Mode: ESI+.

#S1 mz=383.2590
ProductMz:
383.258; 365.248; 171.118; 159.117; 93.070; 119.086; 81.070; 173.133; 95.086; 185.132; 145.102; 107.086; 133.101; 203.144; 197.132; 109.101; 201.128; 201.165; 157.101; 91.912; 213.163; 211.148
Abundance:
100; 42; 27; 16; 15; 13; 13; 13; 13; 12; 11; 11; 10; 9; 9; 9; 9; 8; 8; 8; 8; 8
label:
C25H35O3+ (precursor); C25H33O2+ (loss of H2O); C13H15+; C12H15+; C7H9+; C9H11+; C6H9+; C13H17+; C7H11+; C14H17+ (loss of C11H18O3); C11H13+; C8H11+; C10H13+; C14H19O+ (loss of C11H16O2); C15H17+ (loss of C10H18O3); C8H13+; C14H17O+ (loss of C11H18O2); -; C12H13+; -; C16H21+ (loss of C9H14O3); C16H19+ (loss of C9H16O3)
Interpretation: Ion formula C25H35O3+; adduct and structure open. (p = 0.97). It comes off at 285 s.

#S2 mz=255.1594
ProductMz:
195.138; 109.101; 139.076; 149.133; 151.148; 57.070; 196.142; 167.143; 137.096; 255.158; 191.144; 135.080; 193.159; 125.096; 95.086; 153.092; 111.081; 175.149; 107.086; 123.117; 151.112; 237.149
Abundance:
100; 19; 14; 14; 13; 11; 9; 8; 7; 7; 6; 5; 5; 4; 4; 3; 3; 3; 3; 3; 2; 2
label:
C12H19O2+ (loss of C2H4O2); C8H13+ (loss of C6H10O4); C8H11O2+ (loss of C6H12O2); C11H17+ (loss of C3H6O4); C11H19+ (loss of C3H4O4); C4H9+ (loss of C10H14O4); -; C11H19O+ (loss of C3H4O3); C9H13O+ (loss of C5H10O3); C14H23O4+ (precursor); C13H19O+ (loss of CH2O2 + H2O); C9H11O+ (loss of C5H12O3); C13H21O+ (loss of CH2O3); C8H13O+ (loss of C6H10O3); C7H11+ (loss of C7H12O4); -; -; -; -; -; -; -
Interpretation: Ion formula C14H23O4+; adduct and structure open. (p = 0.99). It comes off at 287 s.

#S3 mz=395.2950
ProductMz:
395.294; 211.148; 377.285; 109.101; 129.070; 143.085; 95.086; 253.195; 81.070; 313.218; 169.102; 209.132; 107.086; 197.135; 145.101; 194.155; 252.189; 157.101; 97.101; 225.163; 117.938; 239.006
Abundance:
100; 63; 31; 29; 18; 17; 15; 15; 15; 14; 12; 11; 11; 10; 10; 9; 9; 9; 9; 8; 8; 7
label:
C27H39O2+ (precursor); C16H19+ (loss of C11H20O2); C27H37O+ (loss of H2O); C8H13+; C10H9+; C11H11+; C7H11+; C19H25+ (loss of C8H14O2); C6H9+; -; C13H13+; -; C8H11+; -; C11H13+; -; C19H24+•; C12H13+; C7H13+; -; -; -
Interpretation: Ion formula probably C27H39O2+. (p = 0.53). It comes off at 289 s.

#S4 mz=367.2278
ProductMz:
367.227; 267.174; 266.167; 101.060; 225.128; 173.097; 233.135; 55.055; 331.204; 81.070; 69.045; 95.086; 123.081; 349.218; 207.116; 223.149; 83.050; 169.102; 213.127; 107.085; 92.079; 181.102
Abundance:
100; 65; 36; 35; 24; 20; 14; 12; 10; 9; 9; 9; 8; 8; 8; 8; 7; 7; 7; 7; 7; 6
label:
C24H31O3+ (precursor); C19H23O+ (loss of C5H8O2); C19H22O+•; C5H9O2+; C16H17O+ (loss of C8H14O2); C12H13O+ (loss of C12H18O2); -; C4H7+; -; C6H9+; -; C7H11+; C8H11O+; C24H29O2+ (loss of H2O); -; C17H19+ (loss of C7H12O3); C5H7O+; C13H13+ (loss of C11H18O3); C15H17O+ (loss of C9H14O2); C8H11+; -; C14H13+ (loss of C10H18O3)
Interpretation: Ion formula probably C24H31O3+. (p = 0.78). It comes off at 291 s.

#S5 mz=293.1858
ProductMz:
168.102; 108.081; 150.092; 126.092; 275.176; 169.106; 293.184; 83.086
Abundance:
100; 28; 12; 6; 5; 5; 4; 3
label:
C9H14NO2+ (loss of C7H11NO); C7H10N+ (loss of C9H15NO3); C9H12NO+ (loss of C7H13NO2); C7H12NO+ (loss of C9H13NO2); C16H23N2O2+ (loss of H2O); -; C16H25N2O3+ (precursor); -
Interpretation: Ion formula C16H25N2O3+; adduct and structure open. (p = 0.98). It comes off at 293 s.

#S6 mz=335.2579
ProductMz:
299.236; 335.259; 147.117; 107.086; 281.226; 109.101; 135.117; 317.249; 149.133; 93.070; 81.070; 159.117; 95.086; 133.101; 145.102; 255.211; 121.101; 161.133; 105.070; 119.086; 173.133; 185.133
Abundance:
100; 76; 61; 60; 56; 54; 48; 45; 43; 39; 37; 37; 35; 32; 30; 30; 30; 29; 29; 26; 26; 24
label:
C21H31O+ (loss of 2 H2O); C21H35O3+ (precursor); C11H15+ (loss of C10H20O3); C8H11+; C21H29+ (loss of 3 H2O); C8H13+; C10H15+; C21H33O2+ (loss of H2O); C11H17+ (loss of C10H18O3); -; -; C12H15+ (loss of C9H20O3); C7H11+; C10H13+; C11H13+ (loss of C10H22O3); C19H27+ (loss of C2H8O3); C9H13+; C12H17+ (loss of C9H18O3); C8H9+; C9H11+; C13H17+ (loss of C8H18O3); -
Interpretation: Tentative: 11-Keto-pregnanediol (C21H34O3, [M+H]+), CC12CCC(O)CC1CCC1C3CCC(C(C)O)C3(C)CC(=O)C12, or a close isomer. It comes off at 296 s.

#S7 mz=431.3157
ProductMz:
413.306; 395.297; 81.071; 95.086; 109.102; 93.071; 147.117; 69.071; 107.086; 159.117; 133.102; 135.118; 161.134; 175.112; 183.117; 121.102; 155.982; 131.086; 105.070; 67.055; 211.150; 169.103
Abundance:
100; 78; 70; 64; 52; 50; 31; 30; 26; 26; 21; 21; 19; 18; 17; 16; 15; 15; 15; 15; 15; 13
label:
C27H41O3+ (loss of H2O); -; C6H9+; C7H11+; C8H13+; C7H9+; C11H15+; C5H9+; C8H11+; C12H15+; C10H13+; C10H15+; C12H17+; C12H15O+; C14H15+; C9H13+; -; C10H11+; C8H9+; C5H7+; -; -
Interpretation: Ion formula C27H43O4+; adduct and structure open. (p = 1.00). It comes off at 297 s.

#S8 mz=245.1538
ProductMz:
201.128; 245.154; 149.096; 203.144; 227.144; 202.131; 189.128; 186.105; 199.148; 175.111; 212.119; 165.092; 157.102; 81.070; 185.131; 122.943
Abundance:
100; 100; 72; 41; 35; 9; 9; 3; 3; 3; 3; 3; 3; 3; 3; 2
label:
C14H17O+ (loss of C2H4O); C16H21O2+ (precursor); C10H13O+ (loss of C6H8O); C14H19O+ (loss of C2H2O); C16H19O+ (loss of H2O); -; C13H17O+ (loss of C3H4O); -; -; -; -; -; -; -; -; -
Interpretation: Ion formula C16H21O2+; adduct and structure open. Likely class: Benzopyrans. (p = 1.00). It comes off at 298 s.

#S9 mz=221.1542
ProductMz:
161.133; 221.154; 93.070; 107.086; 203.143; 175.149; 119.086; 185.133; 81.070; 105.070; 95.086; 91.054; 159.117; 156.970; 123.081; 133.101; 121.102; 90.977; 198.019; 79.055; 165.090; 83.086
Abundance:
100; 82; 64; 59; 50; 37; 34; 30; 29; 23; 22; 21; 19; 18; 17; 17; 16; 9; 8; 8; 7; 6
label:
C12H17+ (loss of C2H4O2); C14H21O2+ (precursor); C7H9+ (loss of C7H12O2); C8H11+ (loss of C6H10O2); C14H19O+ (loss of H2O); C13H19+ (loss of CH2O2); C9H11+ (loss of C5H10O2); C14H17+ (loss of 2 H2O); C6H9+ (loss of C8H12O2); C8H9+ (loss of C6H12O2); C7H11+ (loss of C7H10O2); C7H7+ (loss of C7H14O2); C12H15+ (loss of C2H6O2); -; C8H11O+ (loss of C6H10O); C10H13+ (loss of C4H8O2); C9H13+ (loss of C5H8O2); -; -; C6H7+ (loss of C8H14O2); C10H13O2+ (loss of C4H8); C6H11+ (loss of C8H10O2)
Interpretation: Ion formula C14H21O2+; adduct and structure open. (p = 1.00). It comes off at 298 s.

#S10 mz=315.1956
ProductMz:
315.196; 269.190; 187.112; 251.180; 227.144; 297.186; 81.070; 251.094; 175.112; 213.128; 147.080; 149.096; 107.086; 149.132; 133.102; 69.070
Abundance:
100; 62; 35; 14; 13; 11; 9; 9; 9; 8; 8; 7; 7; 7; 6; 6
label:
C20H27O3+ (precursor); C19H25O+ (loss of CH2O2); C13H15O+ (loss of C7H12O2); C19H23+ (loss of CH2O2 + H2O); C16H19O+ (loss of C4H8O2); C20H25O2+ (loss of H2O); C6H9+; -; C12H15O+ (loss of C8H12O2); C15H17O+ (loss of C5H10O2); C10H11O+ (loss of C10H16O2); C10H13O+ (loss of C10H14O2); C8H11+; C11H17+ (loss of C9H10O3); C10H13+ (loss of C10H14O3); C5H9+
Interpretation: Ion formula C20H27O3+; adduct and structure open. Likely class: Prenol lipids. (p = 1.00). It comes off at 299 s.

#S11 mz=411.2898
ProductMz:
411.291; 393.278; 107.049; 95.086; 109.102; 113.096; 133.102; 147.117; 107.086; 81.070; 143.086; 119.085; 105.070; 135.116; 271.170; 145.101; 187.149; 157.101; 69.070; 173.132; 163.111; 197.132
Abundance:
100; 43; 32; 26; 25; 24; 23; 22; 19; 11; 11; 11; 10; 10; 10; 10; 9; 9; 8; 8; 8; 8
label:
C27H39O3+ (precursor); C27H37O2+ (loss of H2O); C7H7O+; C7H11+; C8H13+; C7H13O+; C10H13+; C11H15+; C8H11+; C6H9+; C11H11+; C9H11+; C8H9+; C10H15+; C18H23O2+ (loss of C9H16O); C11H13+; C14H19+; C12H13+; C5H9+; C13H17+; C11H15O+; C15H17+
Interpretation: Ion formula C27H39O3+; adduct and structure open. Likely class: Steroids and steroid derivatives. (p = 0.99). It comes off at 300 s.

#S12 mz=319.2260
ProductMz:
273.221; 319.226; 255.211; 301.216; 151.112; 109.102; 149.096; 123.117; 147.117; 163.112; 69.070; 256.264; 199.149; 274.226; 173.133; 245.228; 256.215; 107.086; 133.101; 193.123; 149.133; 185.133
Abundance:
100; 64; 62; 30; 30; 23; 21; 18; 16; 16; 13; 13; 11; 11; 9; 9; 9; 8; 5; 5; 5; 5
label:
C19H29O+ (loss of CH2O2); C20H31O3+ (precursor); C19H27+ (loss of CH2O2 + H2O); C20H29O2+ (loss of H2O); C10H15O+ (loss of C10H16O2); C8H13+; C10H13O+ (loss of C10H18O2); C9H15+ (loss of C11H16O3); C11H15+ (loss of C9H16O3); C11H15O+ (loss of C9H16O2); -; -; C15H19+ (loss of C5H12O3); -; C13H17+ (loss of C7H14O3); C18H29+ (loss of C2H2O3); -; C8H11+; C10H13+ (loss of C10H18O3); -; C11H17+ (loss of C9H14O3); -
Interpretation: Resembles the [M+H-H2O]+ spectrum of 7-hydroxy-1,4a-dimethyl-9-oxo-7-propan-2-yl-2,3,4,4b,5,6,10,10a-octahydrophenanthrene-1-carboxylic acid (CC(C)C1(O)C=C2C(=O)CC3C(C)(C(=O)O)CCCC3(C)C2CC1, m/z 317.2111); the precursor differs by +H2. That gives C20H31O3+. Likely change: two more hydrogens (a reduced form). The formula is firmer than the structure. It comes off at 303 s.

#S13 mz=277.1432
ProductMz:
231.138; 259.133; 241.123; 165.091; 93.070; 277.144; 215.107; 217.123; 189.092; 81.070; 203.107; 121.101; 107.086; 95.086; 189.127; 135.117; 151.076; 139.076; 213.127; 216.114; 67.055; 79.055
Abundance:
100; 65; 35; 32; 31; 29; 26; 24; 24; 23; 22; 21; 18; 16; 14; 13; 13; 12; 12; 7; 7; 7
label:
C15H19O2+ (loss of CH2O2); C16H19O3+ (loss of H2O); C16H17O2+ (loss of 2 H2O); C10H13O2+ (loss of C6H8O2); C7H9+ (loss of C9H12O4); C16H21O4+ (precursor); C14H15O2+ (loss of C2H6O2); C14H17O2+ (loss of C2H4O2); C12H13O2+ (loss of C4H8O2); C6H9+ (loss of C10H12O4); C13H15O2+ (loss of C3H6O2); C9H13+ (loss of C7H8O4); C8H11+ (loss of C8H10O4); C7H11+ (loss of C9H10O4); C13H17O+ (loss of C3H4O3); C10H15+ (loss of C6H6O4); C9H11O2+ (loss of C7H10O2); C8H11O2+ (loss of C8H10O2); -; -; C5H7+; C6H7+ (loss of C10H14O4)
Interpretation: Ion formula C16H21O4+; adduct and structure open. (p = 0.99). It comes off at 304 s.
Ranked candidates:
- CC1=C(C)C(=O)C(CCC2(C)CCC(=O)O2)=C(C)C1=O as [M+H]+ (0.11)
- CC(=CCC1=C(C)C(=O)C(C)=C(C)C1=O)CCC(=O)O as [M+H]+ (0.07)
- Tocopheronic acid, CC1=C(C)C(=O)C(CCC(C)(O)CCC(=O)O)=C(C)C1=O as [M+H-H2O]+ (0.06)
- none of these (0.76)

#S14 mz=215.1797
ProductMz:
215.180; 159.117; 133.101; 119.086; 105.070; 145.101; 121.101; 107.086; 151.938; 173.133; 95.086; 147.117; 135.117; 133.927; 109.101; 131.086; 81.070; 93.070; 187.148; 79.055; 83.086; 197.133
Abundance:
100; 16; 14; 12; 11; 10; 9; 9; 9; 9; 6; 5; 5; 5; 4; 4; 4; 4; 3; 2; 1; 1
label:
C16H23+ (precursor); C12H15+ (loss of C4H8); C10H13+ (loss of C6H10); C9H11+ (loss of C7H12); C8H9+ (loss of C8H14); C11H13+ (loss of C5H10); C9H13+ (loss of C7H10); C8H11+ (loss of C8H12); -; C13H17+ (loss of C3H6); C7H11+ (loss of C9H12); C11H15+ (loss of C5H8); C10H15+ (loss of C6H8); -; C8H13+ (loss of C8H10); C10H11+ (loss of C6H12); C6H9+ (loss of C10H14); C7H9+ (loss of C9H14); C14H19+ (loss of C2H4); C6H7+ (loss of C10H16); C6H11+ (loss of C10H12); -
Interpretation: Ion formula C16H23+; adduct and structure open. May be an in-source fragment. (p = 1.00). It comes off at 305 s.

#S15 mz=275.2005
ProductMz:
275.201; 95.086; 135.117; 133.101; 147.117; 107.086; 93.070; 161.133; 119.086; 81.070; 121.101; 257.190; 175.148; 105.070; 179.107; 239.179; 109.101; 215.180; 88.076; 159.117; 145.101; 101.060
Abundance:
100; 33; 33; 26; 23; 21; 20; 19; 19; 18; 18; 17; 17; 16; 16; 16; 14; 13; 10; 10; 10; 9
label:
C18H27O2+ (precursor); C7H11+ (loss of C11H16O2); C10H15+ (loss of C8H12O2); C10H13+ (loss of C8H14O2); C11H15+ (loss of C7H12O2); C8H11+ (loss of C10H16O2); C7H9+ (loss of C11H18O2); C12H17+ (loss of C6H10O2); C9H11+ (loss of C9H16O2); C6H9+ (loss of C12H18O2); C9H13+ (loss of C9H14O2); C18H25O+ (loss of H2O); C13H19+ (loss of C5H8O2); C8H9+ (loss of C10H18O2); C11H15O2+ (loss of C7H12); C18H23+ (loss of 2 H2O); C8H13+ (loss of C10H14O2); C16H23+ (loss of C2H4O2); -; C12H15+ (loss of C6H12O2); C11H13+ (loss of C7H14O2); C5H9O2+ (loss of C13H18)
Interpretation: Ion formula C18H27O2+; adduct and structure open. (p = 1.00). It comes off at 305 s.

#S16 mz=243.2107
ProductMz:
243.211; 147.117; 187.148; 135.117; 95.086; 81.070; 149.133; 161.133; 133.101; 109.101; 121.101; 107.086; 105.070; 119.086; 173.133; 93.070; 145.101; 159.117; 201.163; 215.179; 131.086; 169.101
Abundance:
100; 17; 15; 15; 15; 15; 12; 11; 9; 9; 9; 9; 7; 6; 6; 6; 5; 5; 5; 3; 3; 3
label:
C18H27+ (precursor); C11H15+ (loss of C7H12); C14H19+ (loss of C4H8); C10H15+ (loss of C8H12); C7H11+ (loss of C11H16); C6H9+ (loss of C12H18); C11H17+ (loss of C7H10); C12H17+ (loss of C6H10); C10H13+ (loss of C8H14); C8H13+ (loss of C10H14); C9H13+ (loss of C9H14); C8H11+ (loss of C10H16); C8H9+ (loss of C10H18); C9H11+ (loss of C9H16); C13H17+ (loss of C5H10); C7H9+ (loss of C11H18); C11H13+ (loss of C7H14); C12H15+ (loss of C6H12); -; C16H23+ (loss of C2H4); C10H11+ (loss of C8H16); -
Interpretation: Ion formula C18H27+; adduct and structure open. (p = 1.00). It comes off at 306 s.

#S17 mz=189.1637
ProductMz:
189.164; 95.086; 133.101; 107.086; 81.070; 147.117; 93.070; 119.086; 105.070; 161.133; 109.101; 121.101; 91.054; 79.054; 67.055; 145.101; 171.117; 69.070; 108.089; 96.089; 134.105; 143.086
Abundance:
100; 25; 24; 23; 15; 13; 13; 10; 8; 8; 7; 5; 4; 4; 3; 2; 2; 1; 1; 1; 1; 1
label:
C14H21+ (precursor); C7H11+ (loss of C7H10); C10H13+ (loss of C4H8); C8H11+ (loss of C6H10); C6H9+ (loss of C8H12); C11H15+ (loss of C3H6); C7H9+ (loss of C7H12); C9H11+ (loss of C5H10); C8H9+ (loss of C6H12); C12H17+ (loss of C2H4); C8H13+ (loss of C6H8); C9H13+ (loss of C5H8); C7H7+ (loss of C7H14); C6H7+ (loss of C8H14); C5H7+ (loss of C9H14); C11H13+ (loss of C3H8); -; C5H9+ (loss of C9H12); -; -; -; -
Interpretation: Ion formula C14H21+; adduct and structure open. (p = 1.00). It comes off at 307 s.

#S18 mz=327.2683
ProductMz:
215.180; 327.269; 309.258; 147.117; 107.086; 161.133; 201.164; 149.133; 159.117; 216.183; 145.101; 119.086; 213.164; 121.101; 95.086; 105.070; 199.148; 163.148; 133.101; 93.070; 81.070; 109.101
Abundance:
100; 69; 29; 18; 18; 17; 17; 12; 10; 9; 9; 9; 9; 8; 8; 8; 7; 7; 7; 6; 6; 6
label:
C16H23+ (loss of C7H12O); C23H35O+ (precursor); C23H33+ (loss of H2O); C11H15+ (loss of C12H20O); C8H11+; C12H17+ (loss of C11H18O); C15H21+ (loss of C8H14O); C11H17+ (loss of C12H18O); C12H15+ (loss of C11H20O); -; C11H13+ (loss of C12H22O); C9H11+; C16H21+ (loss of C7H14O); C9H13+; C7H11+; C8H9+; C15H19+ (loss of C8H16O); C12H19+ (loss of C11H16O); C10H13+ (loss of C13H22O); C7H9+; C6H9+; C8H13+
Interpretation: Ion formula C23H35O+; adduct and structure open. Likely class: Steroids and steroid derivatives. (p = 1.00). It comes off at 307 s.

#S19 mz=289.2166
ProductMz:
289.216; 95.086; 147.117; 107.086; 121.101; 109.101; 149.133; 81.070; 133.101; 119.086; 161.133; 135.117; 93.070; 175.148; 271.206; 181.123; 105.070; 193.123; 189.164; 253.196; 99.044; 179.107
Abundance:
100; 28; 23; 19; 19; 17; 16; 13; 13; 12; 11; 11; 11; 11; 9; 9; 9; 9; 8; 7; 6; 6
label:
C19H29O2+ (precursor); C7H11+ (loss of C12H18O2); C11H15+ (loss of C8H14O2); C8H11+ (loss of C11H18O2); C9H13+ (loss of C10H16O2); C8H13+ (loss of C11H16O2); C11H17+ (loss of C8H12O2); C6H9+; C10H13+ (loss of C9H16O2); C9H11+ (loss of C10H18O2); C12H17+ (loss of C7H12O2); C10H15+ (loss of C9H14O2); C7H9+ (loss of C12H20O2); C13H19+ (loss of C6H10O2); C19H27O+ (loss of H2O); C11H17O2+ (loss of C8H12); C8H9+ (loss of C11H20O2); C12H17O2+ (loss of C7H12); C14H21+ (loss of C5H8O2); C19H25+ (loss of 2 H2O); C5H7O2+ (loss of C14H22); C11H15O2+ (loss of C8H14)
Interpretation: Ion formula C19H29O2+; adduct and structure open. (p = 1.00). It comes off at 307 s.

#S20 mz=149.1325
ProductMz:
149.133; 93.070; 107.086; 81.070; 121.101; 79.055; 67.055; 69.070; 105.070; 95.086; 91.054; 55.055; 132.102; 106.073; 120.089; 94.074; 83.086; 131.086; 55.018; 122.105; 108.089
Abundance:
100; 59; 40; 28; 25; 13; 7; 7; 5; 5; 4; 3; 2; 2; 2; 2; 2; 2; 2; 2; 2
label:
C11H17+ (precursor); C7H9+ (loss of C4H8); C8H11+ (loss of C3H6); C6H9+ (loss of C5H8); C9H13+ (loss of C2H4); C6H7+ (loss of C5H10); C5H7+ (loss of C6H10); C5H9+ (loss of C6H8); C8H9+ (loss of C3H8); C7H11+ (loss of C4H6); C7H7+ (loss of C4H10); C4H7+ (loss of C7H10); -; -; -; -; -; -; -; -; -
Interpretation: Ion formula C11H17+; adduct and structure open. May be an in-source fragment. (p = 1.00) May be an in-source fragment of S19. It comes off at 308 s.

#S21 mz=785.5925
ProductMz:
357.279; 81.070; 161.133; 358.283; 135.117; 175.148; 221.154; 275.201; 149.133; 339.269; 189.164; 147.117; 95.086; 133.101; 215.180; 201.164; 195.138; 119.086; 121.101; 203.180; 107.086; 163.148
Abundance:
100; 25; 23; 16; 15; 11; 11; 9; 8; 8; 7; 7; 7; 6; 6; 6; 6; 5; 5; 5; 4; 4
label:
C24H37O2+; C6H9+; C12H17+; -; C10H15+; C13H19+; C14H21O2+; C18H27O2+; C11H17+; C24H35O+; C14H21+; C11H15+; C7H11+; C10H13+; C16H23+; C15H21+; C12H19O2+; C9H11+; C9H13+; C15H23+; C8H11+; C12H19+
Interpretation: Ion formula C48H81O8+; adduct and structure open. Likely class: Steroids and steroid derivatives. (p = 1.00). It comes off at 308 s.
Ranked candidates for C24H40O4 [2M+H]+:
- Hyodeoxycholic acid, CC(CCC(=O)O)C1CCC2C3CC(O)C4CC(O)CCC4(C)C3CCC12C (0.30)
- ChenoDeoxyCholic acid, CC(CCC(=O)O)C1CCC2C3C(O)CC4CC(O)CCC4(C)C3CCC12C (0.12)
- CC(CCC(=O)O)C1CCC2C3CCC4CC(O)CCC4(C)C3C(O)CC12C (0.04)
- none of these (0.54)

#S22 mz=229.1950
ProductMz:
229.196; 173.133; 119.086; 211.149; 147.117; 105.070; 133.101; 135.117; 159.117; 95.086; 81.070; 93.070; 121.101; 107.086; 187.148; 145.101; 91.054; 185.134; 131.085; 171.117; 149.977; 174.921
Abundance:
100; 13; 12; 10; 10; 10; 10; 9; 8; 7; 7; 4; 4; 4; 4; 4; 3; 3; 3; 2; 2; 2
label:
C17H25+ (precursor); C13H17+ (loss of C4H8); C9H11+ (loss of C8H14); -; C11H15+ (loss of C6H10); C8H9+ (loss of C9H16); C10H13+ (loss of C7H12); C10H15+ (loss of C7H10); C12H15+ (loss of C5H10); C7H11+ (loss of C10H14); C6H9+ (loss of C11H16); C7H9+ (loss of C10H16); C9H13+ (loss of C8H12); C8H11+ (loss of C9H14); C14H19+ (loss of C3H6); C11H13+ (loss of C6H12); C7H7+ (loss of C10H18); -; C10H11+ (loss of C7H14); C13H15+ (loss of C4H10); -; -
Interpretation: Ion formula C17H25+; adduct and structure open. (p = 0.99). It comes off at 309 s.

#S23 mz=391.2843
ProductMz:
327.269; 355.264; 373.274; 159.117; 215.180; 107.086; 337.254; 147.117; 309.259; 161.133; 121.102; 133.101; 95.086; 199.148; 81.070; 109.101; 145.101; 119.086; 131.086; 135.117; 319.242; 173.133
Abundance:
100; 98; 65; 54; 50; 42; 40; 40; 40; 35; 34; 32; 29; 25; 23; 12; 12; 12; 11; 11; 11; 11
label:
C23H35O+ (loss of CH2O2 + H2O); C24H35O2+ (loss of 2 H2O); C24H37O3+ (loss of H2O); C12H15+; C16H23+ (loss of C8H16O4); C8H11+; C24H33O+ (loss of 3 H2O); C11H15+; C23H33+ (loss of CH6O4); C12H17+; C9H13+; C10H13+; C7H11+; C15H19+ (loss of C9H20O4); -; C8H13+; C11H13+; C9H11+; C10H11+; C10H15+; C24H31+ (loss of H8O4); C13H17+
Interpretation: Tentative: 12-Ketolithocholic acid (C24H38O4, [M+H]+), OC(=O)CCC(C)C1CCC2C3CCC4CC(O)CCC4(C)C3CC(=O)C12C, or a close isomer. It comes off at 310 s.

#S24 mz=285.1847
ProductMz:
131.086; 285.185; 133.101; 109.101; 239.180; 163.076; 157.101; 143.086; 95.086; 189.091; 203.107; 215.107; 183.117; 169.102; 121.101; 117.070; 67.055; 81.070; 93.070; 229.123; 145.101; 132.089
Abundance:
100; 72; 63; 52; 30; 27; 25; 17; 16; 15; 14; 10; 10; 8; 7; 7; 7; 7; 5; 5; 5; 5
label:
C10H11+ (loss of C9H14O2); C19H25O2+ (precursor); C10H13+ (loss of C9H12O2); C8H13+ (loss of C11H12O2); C18H23+ (loss of CH2O2); C10H11O2+ (loss of C9H14); C12H13+ (loss of C7H12O2); C11H11+ (loss of C8H14O2); C7H11+ (loss of C12H14O2); C12H13O2+ (loss of C7H12); C13H15O2+ (loss of C6H10); C14H15O2+ (loss of C5H10); C14H15+ (loss of C5H10O2); C13H13+ (loss of C6H12O2); C9H13+ (loss of C10H12O2); C9H9+ (loss of C10H16O2); C5H7+; C6H9+; C7H9+ (loss of C12H16O2); C15H17O2+ (loss of C4H8); C11H13+ (loss of C8H12O2); -
Interpretation: Ion formula C19H25O2+; adduct and structure open. (p = 1.00). It comes off at 312 s.

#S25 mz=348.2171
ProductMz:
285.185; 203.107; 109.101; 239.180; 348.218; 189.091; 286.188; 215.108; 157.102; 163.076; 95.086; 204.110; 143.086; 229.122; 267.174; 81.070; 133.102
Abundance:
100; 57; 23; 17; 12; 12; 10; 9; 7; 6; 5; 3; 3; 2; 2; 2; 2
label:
C19H25O2+ (loss of CH5NO2); C13H15O2+ (loss of C7H15NO2); C8H13+; C18H23+ (loss of C2H7NO4); C20H30NO4+ (precursor); C12H13O2+ (loss of C8H17NO2); -; C14H15O2+ (loss of C6H15NO2); C12H13+ (loss of C8H17NO4); C10H11O2+ (loss of C10H19NO2); C7H11+; -; -; -; -; -; -
Interpretation: Likely formula C20H26O4 ([M+NH4]+, ion C20H30NO4+). Likely class: Prenol lipids. (p = 0.99). It comes off at 313 s.
Ranked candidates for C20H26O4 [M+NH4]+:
- CC(C(=O)O)c1ccc2c(c1)CCC1C(C)(C(=O)O)CCCC21C (0.36)
- none of these (0.64)

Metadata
Organism: Rattus norvegicus
MS platform: Q Exactive
Preparation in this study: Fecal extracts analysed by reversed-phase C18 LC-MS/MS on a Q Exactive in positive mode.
Sample: material: feces; treatment: prebiotic diet; setting: normal light-dark cycle
Title: ONR Primary - Rat - fecal
